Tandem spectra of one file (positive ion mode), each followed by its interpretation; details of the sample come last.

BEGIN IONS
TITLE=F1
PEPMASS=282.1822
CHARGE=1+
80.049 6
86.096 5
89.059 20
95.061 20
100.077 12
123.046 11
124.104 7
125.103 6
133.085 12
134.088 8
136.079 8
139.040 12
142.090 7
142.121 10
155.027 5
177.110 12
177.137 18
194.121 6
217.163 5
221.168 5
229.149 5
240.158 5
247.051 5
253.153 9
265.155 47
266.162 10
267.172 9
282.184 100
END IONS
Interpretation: Ion formula probably C14H24N3O3+. (p = 0.68). tR 159 s.
Assigned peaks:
80.049 = C5H6N+
86.096 = C5H12N+
95.061 = C5H7N2+
100.077 = C5H10NO+
123.046 = C7H7O2+
139.040 = C7H7O3+
240.158 = C13H22NO3+ (loss of CH2N2)
253.153 = C13H21N2O3+ (loss of CH3N)
265.155 = C14H21N2O3+ (loss of NH3)
282.184 = C14H24N3O3+ (precursor)

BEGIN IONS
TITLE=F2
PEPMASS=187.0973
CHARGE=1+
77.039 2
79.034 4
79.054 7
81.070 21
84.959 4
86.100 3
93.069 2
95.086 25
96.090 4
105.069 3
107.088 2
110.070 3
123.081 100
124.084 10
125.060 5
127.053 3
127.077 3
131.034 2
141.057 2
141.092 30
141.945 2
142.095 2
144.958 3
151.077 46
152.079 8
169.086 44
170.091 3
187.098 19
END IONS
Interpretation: Composition C9H15O4+; not identified further. (p = 1.00). tR 165 s.
Assigned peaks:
79.054 = C6H7+
81.070 = C6H9+
95.086 = C7H11+ (loss of C2H4O4)
123.081 = C8H11O+ (loss of CH2O2 + H2O)
125.060 = C7H9O2+ (loss of C2H6O2)
141.092 = C8H13O2+ (loss of CH2O2)
151.077 = C9H11O2+ (loss of 2 H2O)
169.086 = C9H13O3+ (loss of H2O)
187.098 = C9H15O4+ (precursor)

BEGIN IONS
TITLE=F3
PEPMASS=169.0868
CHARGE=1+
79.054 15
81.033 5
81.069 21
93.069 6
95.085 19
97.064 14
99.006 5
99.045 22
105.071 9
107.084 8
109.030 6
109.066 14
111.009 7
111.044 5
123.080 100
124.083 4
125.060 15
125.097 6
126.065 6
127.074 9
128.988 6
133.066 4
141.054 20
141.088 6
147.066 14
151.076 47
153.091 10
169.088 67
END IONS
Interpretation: Composition C9H13O3+; not identified further. (p = 0.99). tR 165 s.
Assigned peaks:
79.054 = C6H7+ (loss of C3H6O3)
81.033 = C5H5O+ (loss of C4H8O2)
95.085 = C7H11+ (loss of C2H2O3)
97.064 = C6H9O+ (loss of C3H4O2)
99.045 = C5H7O2+ (loss of C4H6O)
105.071 = C8H9+ (loss of CH2O2 + H2O)
107.084 = C8H11+ (loss of CH2O3)
109.066 = C7H9O+ (loss of C2H4O2)
111.009 = C5H3O3+ (loss of C4H10)
111.044 = C6H7O2+ (loss of C3H6O)
123.080 = C8H11O+ (loss of CH2O2)
125.060 = C7H9O2+ (loss of C2H4O)
125.097 = C8H13O+ (loss of CO2)
133.066 = C9H9O+ (loss of 2 H2O)
141.054 = C7H9O3+ (loss of C2H4)
151.076 = C9H11O2+ (loss of H2O)
169.088 = C9H13O3+ (precursor)

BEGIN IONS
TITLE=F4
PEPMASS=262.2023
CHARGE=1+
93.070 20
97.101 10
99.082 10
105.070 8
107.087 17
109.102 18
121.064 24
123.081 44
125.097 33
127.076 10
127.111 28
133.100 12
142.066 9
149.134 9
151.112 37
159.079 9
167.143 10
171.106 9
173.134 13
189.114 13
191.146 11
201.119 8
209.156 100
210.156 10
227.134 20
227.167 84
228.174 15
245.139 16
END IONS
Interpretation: Likely formula C13H24O4 ([M+NH4]+, ion C13H28NO4+). (p = 0.93). tR 177 s.
Assigned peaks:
93.070 = C7H9+
97.101 = C7H13+
99.082 = C6H11O+
105.070 = C8H9+
109.102 = C8H13+
121.064 = C8H9O+
123.081 = C8H11O+
125.097 = C8H13O+
127.076 = C7H11O2+
127.111 = C8H15O+
149.134 = C11H17+
151.112 = C10H15O+
167.143 = C11H19O+ (loss of C2H9NO3)
173.134 = C13H17+ (loss of H11NO4)
189.114 = C9H17O4+ (loss of C4H11N)
209.156 = C13H21O2+ (loss of 2 H2O + NH3)

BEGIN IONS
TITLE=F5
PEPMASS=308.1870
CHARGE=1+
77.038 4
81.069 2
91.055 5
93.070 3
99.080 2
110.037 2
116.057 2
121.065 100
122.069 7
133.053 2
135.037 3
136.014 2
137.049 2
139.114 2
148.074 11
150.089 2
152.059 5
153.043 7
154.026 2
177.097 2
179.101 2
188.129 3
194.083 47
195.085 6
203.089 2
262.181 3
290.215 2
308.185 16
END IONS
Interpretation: Likely formula C17H25NO4 ([M+H]+, ion C17H26NO4+). Class: Carboxylic acids and derivatives. (p = 0.96). tR 178 s.
Possible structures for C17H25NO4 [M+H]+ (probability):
CCCCCC(=O)CC(NCCc1ccc(O)cc1)C(=O)O (in silico) 0.17
none of these 0.83
Assigned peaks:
77.038 = C6H5+
91.055 = C7H7+
121.065 = C8H9O+
194.083 = C10H12NO3+
308.185 = C17H26NO4+ (precursor)

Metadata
Organism or sample type: Homo sapiens
Instrument: maXis
Extract: ethanol extraction
Material: stool
Clinical group: rotavirus vaccine non-responder
Recent antibiotic use: <1 month
Title: CMI - UVA Fecal Metabolomics 10.11.2018
